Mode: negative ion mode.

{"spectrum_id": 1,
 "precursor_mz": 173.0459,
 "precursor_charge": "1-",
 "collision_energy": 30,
 "peak_list": {"57.035": [5, "C3H5O-"], "59.014": [14, "C2H3O2-"], "67.056": [6, "C5H7-"], "83.051": [7, "C5H7O- (loss of C2H2O4)"], "85.030": [43, "C4H5O2- (loss of C3H4O3)"], "85.066": [20, "C5H9O- (loss of C2O4)"], "101.025": [18, "C4H5O3- (loss of C3H4O2)"], "111.046": [87, "C6H7O2- (loss of CH2O3)"], "127.040": 2, "129.020": [43, "C5H5O4- (loss of C2H4O)"], "129.056": [100, "C6H9O3- (loss of CO2)"], "136.863": 7, "145.051": [19, "C6H9O4- (loss of CO)"], "154.948": 58, "173.046": [100, "precursor"]}}
-> C7H9O5-; most likely C7H10O5 as [M-H]-. No structure assigned. Estimated probability 0.99. Retention 5.6 min.
Structure candidates for C7H10O5 [M-H]-, most likely first: 2-Oxoheptanedioic acid, O=C(O)CCCCC(=O)C(=O)O (0.30) | C=C(C(=O)O)C(O)CCC(=O)O (in silico) (0.05) | 2-(2-oxoethyl)pentanedioic acid, O=CCC(CCC(=O)O)C(=O)O (0.04) | O=C(O)CCC1OC(=O)CC1O (in silico) (0.03) | something else (0.58)

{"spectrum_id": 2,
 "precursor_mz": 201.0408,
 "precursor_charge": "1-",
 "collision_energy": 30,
 "peak_list": {"57.035": 2, "59.014": [13, "C2H3O2-"], "83.014": 3, "85.030": [4, "C4H5O2-"], "95.051": 3, "97.030": [5, "C5H5O2-"], "99.926": 5, "109.030": [5, "C6H5O2- (loss of C2H4O4)"], "111.009": [72, "C5H3O3- (loss of C3H6O3)"], "116.929": 4, "121.030": [8, "C7H5O2- (loss of CH4O4)"], "129.020": [13, "C5H5O4- (loss of C3H4O2)"], "129.104": 2, "172.885": 2, "201.041": [100, "precursor"]}}
-> Composition C8H9O6-; not identified further. Estimated probability 1.00. Retention 5.6 min.

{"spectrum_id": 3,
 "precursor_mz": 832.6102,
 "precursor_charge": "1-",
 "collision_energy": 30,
 "peak_list": {"168.043": [15, "C4H11NO4P-"], "224.070": 2, "281.249": [100, "C18H33O2-"], "282.254": 9, "283.265": [36, "C18H35O2-"], "284.269": 3, "309.281": 3, "353.202": 7, "508.343": [6, "C25H51NO7P-"], "771.641": 20, "772.645": 24}}
-> [M+HCOO]- of PC 36:1, C44H86NO8P. Estimated probability 0.98. Retention 5.7 min.

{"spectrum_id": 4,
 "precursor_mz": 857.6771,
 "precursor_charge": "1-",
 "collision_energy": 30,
 "peak_list": {"168.044": [28, "C4H11NO4P-"], "307.265": [4, "C20H35O2-"], "797.657": [100, "C46H90N2O6P- (loss of C2H4O2)"], "798.660": 20}}
-> Fragments are those of a sphingomyelin. Mass fits SM 42:2;O2, C47H93N2O6P, as [M+HCOO]-. Retention 5.7 min.

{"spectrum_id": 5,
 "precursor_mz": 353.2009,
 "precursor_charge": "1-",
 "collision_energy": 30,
 "peak_list": {"52.078": 13, "78.890": 14, "96.961": [100, "HO4S-"], "98.956": 25}}
-> Composition C16H33O6S-; not identified further. Estimated probability 0.95. Retention 5.7 min.
Structure candidates for C14H30O4S [M+CH3COO]-, most likely first: sodium-tetradecyl-sulfate, CCCCC(CC)CCC(CC(C)C)OS(=O)(=O)O (0.14) | something else (0.86)

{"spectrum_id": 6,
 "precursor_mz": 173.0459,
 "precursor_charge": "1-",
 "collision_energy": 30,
 "peak_list": {"57.035": 3, "59.014": [15, "C2H3O2-"], "67.055": [6, "C5H7-"], "83.050": [4, "C5H7O- (loss of C2H2O4)"], "85.030": [43, "C4H5O2- (loss of C3H4O3)"], "85.066": [19, "C5H9O- (loss of C2O4)"], "101.025": [18, "C4H5O3- (loss of C3H4O2)"], "111.046": [81, "C6H7O2- (loss of CH2O3)"], "111.082": 2, "112.048": 2, "129.020": [42, "C5H5O4- (loss of C2H4O)"], "129.056": [100, "C6H9O3- (loss of CO2)"], "136.864": 7, "138.861": 3, "145.051": [20, "C6H9O4- (loss of CO)"], "154.948": 63, "155.947": 3, "173.046": [98, "precursor"]}}
-> C7H9O5-; most likely C7H10O5 as [M-H]-. No structure assigned. Estimated probability 0.99. Retention 5.7 min.
Structure candidates for C7H10O5 [M-H]-, most likely first: 2-Oxoheptanedioic acid, O=C(O)CCCCC(=O)C(=O)O (0.30) | C=C(C(=O)O)C(O)CCC(=O)O (in silico) (0.05) | 2-(2-oxoethyl)pentanedioic acid, O=CCC(CCC(=O)O)C(=O)O (0.04) | O=C(O)CCC1OC(=O)CC1O (in silico) (0.03) | something else (0.58)

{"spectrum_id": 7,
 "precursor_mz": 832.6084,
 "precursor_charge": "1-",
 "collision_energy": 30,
 "peak_list": {"168.043": [15, "C4H11NO4P-"], "224.070": 3, "279.234": 3, "281.249": [100, "C18H33O2-"], "282.252": 8, "283.265": [36, "C18H35O2-"], "284.269": 3, "293.181": 3, "309.281": 3, "508.344": 4, "771.640": 27, "772.640": 21, "773.639": 2}}
-> [M+HCOO]- of PC 36:1, C44H86NO8P. Estimated probability 0.98. Retention 5.7 min.

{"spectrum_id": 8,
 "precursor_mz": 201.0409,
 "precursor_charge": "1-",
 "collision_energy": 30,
 "peak_list": {"48.077": 10, "59.014": [19, "C2H3O2-"], "111.009": [90, "C5H3O3- (loss of C3H6O3)"], "129.019": [17, "C5H5O4- (loss of C3H4O2)"], "177.159": 11, "201.041": [100, "precursor"]}}
-> Composition C8H9O6-; not identified further. Estimated probability 0.99. Retention 5.7 min.
Structure candidates for C8H10O6 [M-H]-, most likely first: 3-ethoxycarbonylpent-2-enedioic acid, CCOC(=O)C(=CC(=O)O)CC(=O)O (0.17) | something else (0.83)

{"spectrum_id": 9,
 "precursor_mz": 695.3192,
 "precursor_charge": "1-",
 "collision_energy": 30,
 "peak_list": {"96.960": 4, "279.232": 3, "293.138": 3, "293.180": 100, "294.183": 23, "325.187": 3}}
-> Not annotated. Retention 5.7 min.

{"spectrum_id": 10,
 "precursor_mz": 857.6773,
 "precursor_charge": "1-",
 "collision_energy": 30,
 "peak_list": {"168.044": [27, "C4H11NO4P-"], "307.265": [4, "C20H35O2-"], "797.656": [100, "C46H90N2O6P- (loss of C2H4O2)"], "798.660": 20}}
-> Level 3: SM 42:2;O2 | C47H93N2O6P | [M+HCOO]-. Retention 5.7 min.

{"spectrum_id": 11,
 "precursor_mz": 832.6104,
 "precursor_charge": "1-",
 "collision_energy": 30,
 "peak_list": {"168.043": [13, "C4H11NO4P-"], "224.070": 3, "279.234": 2, "281.249": [100, "C18H33O2-"], "282.253": 8, "283.265": [35, "C18H35O2-"], "284.268": 3, "293.179": 9, "508.342": [5, "C25H51NO7P-"], "771.640": 21, "772.643": 23}}
-> [M+HCOO]- of PC 36:1, C44H86NO8P. Estimated probability 0.98. Retention 5.7 min.

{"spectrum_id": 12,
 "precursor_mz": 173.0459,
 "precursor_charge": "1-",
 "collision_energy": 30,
 "peak_list": {"59.014": [11, "C2H3O2-"], "85.030": [36, "C4H5O2- (loss of C3H4O3)"], "85.066": [10, "C5H9O- (loss of C2O4)"], "95.132": 7, "101.025": [25, "C4H5O3- (loss of C3H4O2)"], "111.045": [94, "C6H7O2- (loss of CH2O3)"], "129.020": [43, "C5H5O4- (loss of C2H4O)"], "129.056": [93, "C6H9O3- (loss of CO2)"], "145.051": [18, "C6H9O4- (loss of CO)"], "154.948": 92, "173.046": [100, "precursor"]}}
-> C7H9O5-; most likely C7H10O5 as [M-H]-. No structure assigned. Estimated probability 0.99. Retention 5.8 min.
Structure candidates for C7H10O5 [M-H]-, most likely first: 2-Oxoheptanedioic acid, O=C(O)CCCCC(=O)C(=O)O (0.30) | C=C(C(=O)O)C(O)CCC(=O)O (in silico) (0.05) | 2-(2-oxoethyl)pentanedioic acid, O=CCC(CCC(=O)O)C(=O)O (0.04) | O=C(O)CCC1OC(=O)CC1O (in silico) (0.03) | something else (0.58)

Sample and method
Organism or sample type: Chryseobacterium timonianum
Instrument: Thermo Orbitrap Exploris 120
Study design: Psychrophilic and thermophilic bacterial isolates from raw cow milk were re-inoculated into sterilized milk to profile their metabolites. The study asks how the two groups differ in metabolic signatures relevant to milk spoilage and safety. Each isolate has one run per ion mode.
Sample: strain: isolate C5; treatment: psychrophilic isolate inoculated, 6.5 C for 10 days; group: psychrophile; material: sterilized milk culture; method: negative ion mode
Data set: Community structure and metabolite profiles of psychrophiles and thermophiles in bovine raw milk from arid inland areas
